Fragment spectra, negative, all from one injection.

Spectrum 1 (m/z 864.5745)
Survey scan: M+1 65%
strong (>30%): 281.2492 [C18H33O2-] 287.2026 301.2173 [C20H29O2-] 790.5406 [C45H77NO8P- (C3H6O2 lost)]
medium (5-30%): 100.8849 145.9165 215.2595 243.2130 257.2271 [C19H29-] 295.2663 390.9163 506.3300 547.4719 [C35H63O4-] 802.8782
Interpretation: PC 18:1_20:5, C46H80NO8P, [M+CH3COO]-; phosphatidylcholine by its class-specific fragments. Double-bond positions are not determined. Elutes at 606 s. Collision energy 30.

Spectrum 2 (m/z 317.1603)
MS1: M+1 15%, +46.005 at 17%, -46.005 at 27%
strong (>30%): 57.0347 [C3H5O-] 59.0138 [C2H3O2-] 87.0089 [C3H3O3-] 99.0453 [C5H7O2-] 317.1589 [C15H25O7- (precursor)]
medium (5-30%): 50.9696 63.9071 108.9675 133.1309 143.0700 177.1069
Interpretation: Composition C15H25O7-; not identified further. Confidence 0.92. Elutes at 606 s. Collision energy 30.

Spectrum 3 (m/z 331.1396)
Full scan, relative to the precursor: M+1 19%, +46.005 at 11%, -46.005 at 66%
strong (>30%): 59.0138 [C2H3O2-]
medium (5-30%): 87.0087 [C3H3O3-] 139.0636 208.8111 271.1201 331.1377 [C15H23O8- (precursor)]
Interpretation: Composition C15H23O8-; not identified further. Confidence 0.99. Elutes at 606 s. Collision energy 30.

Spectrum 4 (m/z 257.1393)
strong (>30%): 57.0345 [C3H5O-] 59.0141 [C2H3O2- (C11H18O3 lost)] 87.0089 [C3H3O3- (C10H18O2 lost)] 142.9454 153.0916 [C9H13O2- (C4H8O3 lost)] 155.0707 [C8H11O3- (C5H10O2 lost)] 213.1182 257.1400 [C13H21O5- (precursor)]
medium (5-30%): 51.9091 137.0618 213.1490 [C12H21O3- (CO2 lost)]
Interpretation: Composition C13H21O5-; not identified further. Confidence 1.00. Elutes at 606 s. Collision energy 30.

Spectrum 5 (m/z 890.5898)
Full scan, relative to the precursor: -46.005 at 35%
strong (>30%): 301.2189 303.2346 307.2648 [C20H35O2-] 816.5559 [C47H79NO8P- (C3H6O2 lost)]
medium (5-30%): 204.0244 254.1625 257.2244 305.2503 452.8859
Interpretation: Lipid: PC 20:2_20:5 (C48H82NO8P, [M+CH3COO]-). Elutes at 606 s. Collision energy 30.

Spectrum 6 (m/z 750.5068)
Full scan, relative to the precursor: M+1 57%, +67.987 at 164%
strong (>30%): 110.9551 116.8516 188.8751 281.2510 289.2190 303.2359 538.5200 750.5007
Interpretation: Unassigned. Elutes at 607 s. Collision energy 30.

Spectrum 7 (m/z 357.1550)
strong (>30%): 59.0139 [C2H3O2-] 87.0091 [C3H3O3-] 143.0713 [C7H11O3-]
medium (5-30%): 90.9817 113.0607 [C6H9O2-] 308.1399
Interpretation: Composition C17H25O8-; not identified further. Confidence 0.96. Elutes at 607 s. Collision energy 30.

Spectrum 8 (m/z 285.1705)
strong (>30%): 59.0138 [C2H3O2-] 87.0090 [C3H3O3- (C12H22O2 lost)] 202.8228 243.1338 285.1712 [C15H25O5- (precursor)]
Interpretation: Composition C15H25O5-; not identified further. Confidence 0.92. Elutes at 607 s. Collision energy 30.

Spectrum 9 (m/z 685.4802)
strong (>30%): 251.2013 [C16H27O2-] 255.2326 [C16H31O2-] 267.2332 [C17H31O2-] 279.2337 [C18H31O2-] 280.2372
medium (5-30%): 89.0369 129.9128 139.1567 158.9174 256.2366 337.2707
Interpretation: C38H70O8P-; most likely C38H71O8P as [M-H]-. No structure assigned. Confidence 0.97. Elutes at 607 s. Collision energy 30.
Possible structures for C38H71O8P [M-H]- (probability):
CCCC=CCC=CCCCCCCCC(=O)OC(COC(=O)CCCCCCCCCCCCCCCC)COP(=O)(O)OCC: 0.16
CCCC=CCC=CCCCCCCCC(=O)OC(COC(=O)CCCCCCCCCCCCCCCCC)COP(=O)(O)OC: 0.09
not listed: 0.75

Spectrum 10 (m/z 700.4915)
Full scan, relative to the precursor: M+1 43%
strong (>30%): 253.2173 [C16H29O2-] 267.2332 [C17H31O2-]
medium (5-30%): 87.0828 112.9857 123.1185 [C9H15-] 214.0659
Interpretation: C38H71NO8P-; most likely C38H72NO8P as [M-H]-. No structure assigned. Confidence 0.98. Elutes at 607 s. Collision energy 30.

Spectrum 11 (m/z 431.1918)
strong (>30%): 59.0138 [C2H3O2-]
medium (5-30%): 87.0088 [C3H3O3-] 97.0657 [C6H9O-] 99.0445 [C5H7O2-] 143.0719 [C7H11O3-]
Interpretation: Composition C20H31O10-; not identified further. Confidence 0.90. Elutes at 607 s. Collision energy 30.

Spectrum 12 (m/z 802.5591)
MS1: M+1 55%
strong (>30%): 253.2170 [C16H29O2-] 267.2328 [C17H31O2-] 281.2485 [C18H33O2-] 728.5228 [C40H75NO8P- (C3H6O2 lost)]
medium (5-30%): 239.2011 [C15H27O2-] 241.2162 279.2327 [C18H31O2-]
weak (<5%): 168.0433 [C4H11NO4P-] 224.0690 254.2209 265.2180 [C17H29O2-] 268.2351 492.3042 729.5287
Interpretation: Head-group and chain ions give phosphatidylcholine: PC 16:1_17:1, C41H78NO8P, [M+CH3COO]-. Chain lengths come from the fragments; sn-positions and double-bond positions are open. Elutes at 608 s. Collision energy 30.

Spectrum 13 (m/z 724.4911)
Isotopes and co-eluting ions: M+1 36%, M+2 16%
strong (>30%): 267.2330 [C17H31O2-] 277.2173 [C18H29O2-]
medium (5-30%): 275.2015 [C18H27O2-] 278.2226 464.2764 724.4964 [C40H71NO8P- (precursor)]
weak (<5%): 140.0120 [C2H7NO4P-] 241.2164 267.2669 269.2495 [C17H33O2-] 277.2563 288.2954 303.2337 [C20H31O2-] 306.2522
Interpretation: PE 17:1_18:3, C40H72NO8P, [M-H]-; phosphatidylethanolamine by its class-specific fragments. Elutes at 608 s. Collision energy 30.

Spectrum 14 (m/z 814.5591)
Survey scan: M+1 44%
strong (>30%): 255.2330 [C16H31O2-] 277.2172 [C18H29O2-]
medium (5-30%): 168.0441 480.3075 740.5226 [C41H75NO8P- (C3H6O2 lost)]
weak (<5%): 278.2209
Interpretation: Lipid: PC 16:0_18:3 (C42H78NO8P, [M+CH3COO]-). Chain lengths come from the fragments; sn-positions and double-bond positions are open. Elutes at 608 s. Collision energy 30.

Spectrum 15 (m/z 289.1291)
strong (>30%): 59.0138 [C2H3O2-]
medium (5-30%): 72.9505 87.0089 [C3H3O3-] 113.0605 [C6H9O2- (C7H12O5 lost)] 152.8424 263.9837 289.1302 [C13H21O7- (precursor)]
Interpretation: Composition C13H21O7-; not identified further. Confidence 0.98. Elutes at 608 s. Collision energy 30.

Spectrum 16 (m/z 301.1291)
strong (>30%): 59.0137 [C2H3O2-]
medium (5-30%): 87.0446 [C4H7O2-] 97.0660 [C6H9O-]
Interpretation: Composition C14H21O7-; not identified further. Confidence 0.92. Elutes at 608 s. Collision energy 30.

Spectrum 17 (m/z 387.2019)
strong (>30%): 59.0138 [C2H3O2-] 87.0088 [C3H3O3-] 387.1988 [C19H31O8- (precursor)]
medium (5-30%): 73.0296 [C3H5O2-] 92.1120 97.0651 [C6H9O-] 111.8641 113.0606 [C6H9O2-] 265.2715
Interpretation: Composition C19H31O8-; not identified further. Confidence 0.93. Elutes at 608 s. Collision energy 30.

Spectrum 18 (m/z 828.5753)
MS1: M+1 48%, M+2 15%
strong (>30%): 241.2166 [C15H29O2-] 265.2175 [C17H29O2-] 267.2336 [C17H31O2-] 279.2330 [C18H31O2-] 281.2477 [C18H33O2-] 305.2487 [C20H33O2-] 754.5381 [C42H77NO8P- (C3H6O2 lost)]
medium (5-30%): 168.0440 [C4H11NO4P-] 280.2382 290.1964 [C14H28NO5-] 492.3142 506.3272 553.8000 755.5411
Interpretation: [M+CH3COO]- of PC 35:3, C43H80NO8P (rule-based lipid annotation). Elutes at 608 s. Collision energy 30.

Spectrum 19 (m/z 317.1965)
strong (>30%): 59.0138 [C2H3O2-] 87.0090 [C3H3O3-] 99.0455 [C5H7O2-] 317.1978 [C16H29O6- (precursor)]
medium (5-30%): 57.0348 [C3H5O-] 61.0836 68.0818 80.9654
Interpretation: Composition C16H29O6-; not identified further. Confidence 0.98. Elutes at 608 s. Collision energy 30.

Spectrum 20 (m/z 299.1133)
strong (>30%): 59.0140 [C2H3O2-] 87.0089 [C3H3O3-] 89.8932 118.1125
Interpretation: Composition C14H19O7-; not identified further. Confidence 0.95. Elutes at 608 s. Collision energy 30.

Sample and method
Organism or sample type: Caenorhabditis elegans
MS platform: Thermo Orbitrap ID-X Tribrid
This injection: time: day 1 adult; genotype: wild type; medium: NGM plates with OP50, 51 mM NaCl; material: whole worms (day 1 adults); method: negative mode lipidomics, C18; chromatography: Reversed phase; Thermo Accucore Vanquish C18+ UHPLC (100 x 2.1mm, 1.5um)
Data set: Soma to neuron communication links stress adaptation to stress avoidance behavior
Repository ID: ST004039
